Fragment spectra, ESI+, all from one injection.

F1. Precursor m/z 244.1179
[244.1179, 1.00] [C11H18NO5+ precursor]
[198.1124, 0.58] [C10H16NO3+ (loss of CH2O2)]
[169.0859, 0.22] [C9H13O3+ (loss of C2H5NO2)]
[142.0499, 0.20] [C6H8NO3+]
[86.0964, 0.11] [C5H12N+]
[202.0777, 0.09]
[184.0968, 0.07] [C9H14NO3+ (loss of C2H4O2)]
[69.0698, 0.05] [C5H9+]
[130.0499, 0.03] [C5H8NO3+]
[73.0647, 0.03] [C4H9O+]
[203.0836, 0.02]
[97.0647, 0.02]
[156.0656, 0.01]
[85.0285, 0.01]
[115.0753, 0.01]
[73.0284, 0.01]
[170.1173, 0.01]
[59.0490, 0.01]
Assignment: Ion formula C11H18NO5+; adduct and structure open. (p = 1.00). RT = 2.7 min

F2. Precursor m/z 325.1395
[196.0969, 1.00] [C10H14NO3+]
[179.0703, 0.76] [C10H11O3+]
[136.0758, 0.60] [C8H10NO+]
[137.0597, 0.20] [C8H9O2+]
[325.1401, 0.20] [C15H21N2O6+ precursor]
[84.0444, 0.14] [C4H6NO+]
[202.0777, 0.13]
[308.1130, 0.12] [C15H18NO6+ (loss of NH3)]
[130.0499, 0.10] [C5H8NO3+]
[147.0440, 0.08] [C9H7O2+]
[119.0492, 0.06] [C8H7O+]
[262.1071, 0.05] [C14H16NO4+ (loss of CH5NO2)]
[202.0869, 0.04]
[203.0851, 0.03]
[248.0915, 0.02] [C13H14NO4+ (loss of C2H7NO2)]
[293.1136, 0.01] [C14H17N2O5+ (loss of CH4O)]
[234.1123, 0.01]
Assignment: Level 3: related to the [M+H]+ ion of Glutamyltyrosine, NC(CCC(O)=NC(Cc1ccc(O)cc1)C(=O)O)C(=O)O, with +CH2 (+14.0157 Da). So [M+H]+ of C15H20N2O6. Suggests one more CH2 (methylated form or homolog). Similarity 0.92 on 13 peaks. RT = 2.8 min

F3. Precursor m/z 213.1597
[213.1596, 1.00] [C11H21N2O2+ precursor]
[73.0760, 0.88] [C3H9N2+]
[202.0777, 0.24]
[141.0910, 0.19] [C8H13O2+ (loss of C3H8N2)]
[123.0804, 0.14] [C8H11O+ (loss of C3H10N2O)]
[203.0848, 0.07]
[95.0855, 0.06] [C7H11+]
[195.1490, 0.05] [C11H19N2O+ (loss of H2O)]
[153.0909, 0.02]
[177.0908, 0.02]
[81.0698, 0.02]
[195.1016, 0.02]
[151.1228, 0.01]
[99.0805, 0.01]
[165.1384, 0.01]
[107.0858, 0.01]
[206.1255, 0.01]
[125.0962, 0.01]
Assignment: Ion formula C11H21N2O2+; adduct and structure open. (p = 0.99). RT = 2.8 min

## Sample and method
Listed for the study as a whole: Synechococcus, environmental samples
MS platform: Orbitrap Exploris 480
Preparation in this study: Seawater DOM extracted by PPL SPE, mixed with Synechococcus methanol extract, redissolved in 50% methanol. Hypersil Gold C18 column, water/acetonitrile with 0.1% formic acid gradient, Orbitrap Exploris 480, HESI positive mode, MS2 DDA.
Study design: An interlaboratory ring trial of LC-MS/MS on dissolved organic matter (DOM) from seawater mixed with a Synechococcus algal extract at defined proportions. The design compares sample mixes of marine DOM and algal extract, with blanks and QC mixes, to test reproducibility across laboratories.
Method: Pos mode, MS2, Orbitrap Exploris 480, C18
Material: algal extract only
Study: DOM Interlab Ring Trial LCMS - Lab 26
